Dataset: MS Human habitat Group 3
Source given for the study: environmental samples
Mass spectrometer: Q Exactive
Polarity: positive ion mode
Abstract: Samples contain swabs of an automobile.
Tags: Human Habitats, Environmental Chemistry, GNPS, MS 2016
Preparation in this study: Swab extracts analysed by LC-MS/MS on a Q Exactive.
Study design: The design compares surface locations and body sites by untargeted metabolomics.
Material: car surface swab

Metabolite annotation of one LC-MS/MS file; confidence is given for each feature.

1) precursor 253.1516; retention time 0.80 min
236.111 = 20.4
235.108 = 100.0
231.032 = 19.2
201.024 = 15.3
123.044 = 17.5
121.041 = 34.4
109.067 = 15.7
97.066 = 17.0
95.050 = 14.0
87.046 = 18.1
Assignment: Not annotated.

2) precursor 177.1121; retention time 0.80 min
142.094 = 9.3
141.091 = 78.2 (C8H13O2+)
128.951 = 4.4
123.081 = 10.7
119.049 = 16.2
98.068 = 7.1
97.065 = 100.0 (C6H9O+)
95.086 = 9.1 (C7H11+)
91.055 = 4.0 (C7H7+)
81.070 = 6.6 (C6H9+)
Assignment: C8H17O4+; most likely C8H16O4 as [M+H]+. No structure assigned.
Possible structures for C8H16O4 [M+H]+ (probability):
  CC(O)C1(O)CCC(O)OC1C (in silico), p=0.18
  2,3-Dihydropyrenophorolic acid, CC(O)CCC(O)CCC(=O)O, p=0.04
  something else, p=0.78

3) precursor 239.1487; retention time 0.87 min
239.148 = 9.0 (C10H23O6+ (precursor))
217.998 = 5.9
203.022 = 3.4
195.123 = 6.8 (C8H19O5+)
177.112 = 5.0 (C8H17O4+)
162.091 = 3.6
151.097 = 3.8
133.086 = 43.3 (C6H13O3+)
90.063 = 5.4
89.060 = 100.0 (C4H9O2+)
Assignment: Ion formula C10H23O6+; adduct and structure open. Class: Organooxygen compounds. May be an in-source fragment.

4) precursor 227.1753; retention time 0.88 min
227.175 = 100.0 (C12H23N2O2+ (precursor))
210.168 = 3.6
209.165 = 22.5 (C12H21N2O+)
167.070 = 2.9
115.095 = 1.0
114.092 = 14.9 (C6H12NO+)
113.108 = 3.5 (C6H13N2+)
97.084 = 1.2
96.081 = 18.3 (C6H10N+)
79.055 = 1.5 (C6H7+)
Assignment: Ion formula C12H23N2O2+; adduct and structure open.

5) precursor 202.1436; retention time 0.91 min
202.144 = 33.2 (C10H20NO3+ (precursor))
185.012 = 54.3
184.133 = 100.0 (C10H18NO2+)
169.088 = 32.5
141.091 = 35.4 (C8H13O2+)
129.055 = 38.5 (C6H9O3+)
111.044 = 53.8 (C6H7O2+)
101.060 = 42.1 (C5H9O2+)
87.045 = 32.5 (C4H7O2+)
86.061 = 60.8 (C4H8NO+)
Assignment: C10H20NO3+; most likely C10H19NO3 as [M+H]+. No structure assigned.

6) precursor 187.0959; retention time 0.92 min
169.086 = 27.7 (C9H13O3+)
141.091 = 100.0 (C8H13O2+)
127.075 = 37.5 (C7H11O2+)
126.092 = 20.4
123.081 = 38.6
111.045 = 19.0 (C6H7O2+)
109.065 = 39.5 (C7H9O+)
99.081 = 50.6 (C6H11O+)
95.086 = 23.5 (C7H11+)
81.070 = 60.7 (C6H9+)
Assignment: Ion formula C9H15O4+; adduct and structure open.

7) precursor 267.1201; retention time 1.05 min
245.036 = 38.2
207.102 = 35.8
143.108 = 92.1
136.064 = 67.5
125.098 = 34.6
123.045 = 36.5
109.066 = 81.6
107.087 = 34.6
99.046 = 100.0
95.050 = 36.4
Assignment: Unassigned.

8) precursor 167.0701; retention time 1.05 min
167.070 = 77.7 (C9H11O3+ (precursor))
149.060 = 74.9 (C9H9O2+)
141.055 = 39.4 (C7H9O3+)
125.060 = 100.0 (C7H9O2+)
123.081 = 56.7
109.065 = 90.1 (C7H9O+)
107.086 = 51.8
97.065 = 38.7 (C6H9O+)
95.086 = 40.0 (C7H11+)
84.960 = 90.0
Assignment: Ion formula C9H11O3+; adduct and structure open.

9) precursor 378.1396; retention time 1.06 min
200.064 = 9.5
199.060 = 100.0 (C9H11O5+)
181.050 = 9.3 (C9H9O4+)
180.087 = 5.3 (C6H14NO5+)
156.074 = 5.9
155.070 = 59.4 (C8H11O3+)
140.047 = 46.6 (C7H8O3+•)
123.044 = 13.4 (C7H7O2+)
95.050 = 6.1 (C6H7O+)
85.029 = 11.1 (C4H5O2+)
Assignment: Glucosyringic acid, COc1cc(C(=O)O)cc(OC)c1OC1OC(CO)C(O)C(O)C1O or a close isomer (C15H20O10, [M+NH4]+). Class: Tannins.
Possible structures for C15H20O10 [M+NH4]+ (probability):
  Glucosyringic acid, COc1cc(C(=O)O)cc(OC)c1OC1OC(CO)C(O)C(O)C1O, p=0.40
  Benzoic acid + 1O, 2MeO, O-Hex, COc1cc(C(=O)OC2OC(CO)C(O)C(O)C2O)cc(OC)c1O, p=0.12
  something else, p=0.48

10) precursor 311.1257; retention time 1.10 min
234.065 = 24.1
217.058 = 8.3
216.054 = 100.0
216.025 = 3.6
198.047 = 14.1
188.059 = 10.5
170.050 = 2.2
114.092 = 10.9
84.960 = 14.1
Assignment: Unknown.

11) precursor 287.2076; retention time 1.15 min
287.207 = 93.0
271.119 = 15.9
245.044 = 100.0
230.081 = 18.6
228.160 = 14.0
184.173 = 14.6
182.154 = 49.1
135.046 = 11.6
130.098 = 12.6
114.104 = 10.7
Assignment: No confident match or formula.

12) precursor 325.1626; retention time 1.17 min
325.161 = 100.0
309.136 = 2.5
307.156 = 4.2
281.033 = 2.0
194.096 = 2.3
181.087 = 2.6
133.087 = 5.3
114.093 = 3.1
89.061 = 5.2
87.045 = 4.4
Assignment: Unassigned.
